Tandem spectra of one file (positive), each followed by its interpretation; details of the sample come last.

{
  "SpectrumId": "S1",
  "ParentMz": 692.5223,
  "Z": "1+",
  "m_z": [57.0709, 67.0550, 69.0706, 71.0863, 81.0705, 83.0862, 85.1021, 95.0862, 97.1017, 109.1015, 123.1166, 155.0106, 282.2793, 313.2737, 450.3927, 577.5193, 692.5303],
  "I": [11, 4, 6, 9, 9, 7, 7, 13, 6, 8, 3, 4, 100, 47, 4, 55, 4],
  "label": ["C4H9+", "", "C5H9+", "C5H11+", "C6H9+", "C6H11+", "C6H13+", "C7H11+", "C7H13+", "C8H13+", "", "", "C18H36NO+", "C19H37O3+", "", "", "C37H75NO8P+ (precursor)"]
}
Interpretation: The ion is C37H75NO8P+. Class: Glycerophospholipids. Elutes at 21.4 min.

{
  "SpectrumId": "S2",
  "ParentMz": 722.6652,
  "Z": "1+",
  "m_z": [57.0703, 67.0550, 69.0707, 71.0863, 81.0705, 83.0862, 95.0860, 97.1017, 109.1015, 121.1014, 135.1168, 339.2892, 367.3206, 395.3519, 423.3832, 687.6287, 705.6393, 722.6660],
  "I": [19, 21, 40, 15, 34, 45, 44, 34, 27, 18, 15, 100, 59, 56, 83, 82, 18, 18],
  "label": ["C4H9+", "C5H7+", "C5H9+", "C5H11+", "C6H9+", "C6H11+", "C7H11+", "C7H13+", "C8H13+", "C9H13+", "C10H15+", "", "C23H43O3+", "C25H47O3+", "C27H51O3+", "C45H83O4+ (H2O + NH3 lost)", "C45H85O5+ (NH3 lost)", "C45H88NO5+ (precursor)"]
}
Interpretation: [M+NH4]+ of DG 42:2, C45H84O5 (rule-based lipid annotation). Elutes at 21.4 min.

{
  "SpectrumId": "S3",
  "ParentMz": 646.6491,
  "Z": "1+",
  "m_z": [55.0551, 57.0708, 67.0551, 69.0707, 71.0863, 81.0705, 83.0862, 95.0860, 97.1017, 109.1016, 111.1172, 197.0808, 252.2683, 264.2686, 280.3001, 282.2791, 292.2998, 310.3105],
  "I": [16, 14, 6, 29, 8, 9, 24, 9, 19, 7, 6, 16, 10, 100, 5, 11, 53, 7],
  "label": ["C4H7+", "C4H9+", "C5H7+", "C5H9+", "C5H11+", "C6H9+", "C6H11+", "C7H11+", "C7H13+", "C8H13+", "C8H15+", "", "", "C18H34N+", "C19H38N+", "C18H36NO+", "", "C20H40NO+"]
}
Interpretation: The ion is C43H84NO2+. Class: Sphingolipids. Elutes at 21.4 min.

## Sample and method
Source: Mus musculus
Acquired on: Q Exactive
Preparation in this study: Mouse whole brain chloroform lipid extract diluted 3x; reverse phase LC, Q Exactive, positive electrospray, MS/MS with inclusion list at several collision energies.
Material: whole brain
Method: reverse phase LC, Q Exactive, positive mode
Genotype: wild type
Extract: chloroform lipid extract, 3x diluted
Project: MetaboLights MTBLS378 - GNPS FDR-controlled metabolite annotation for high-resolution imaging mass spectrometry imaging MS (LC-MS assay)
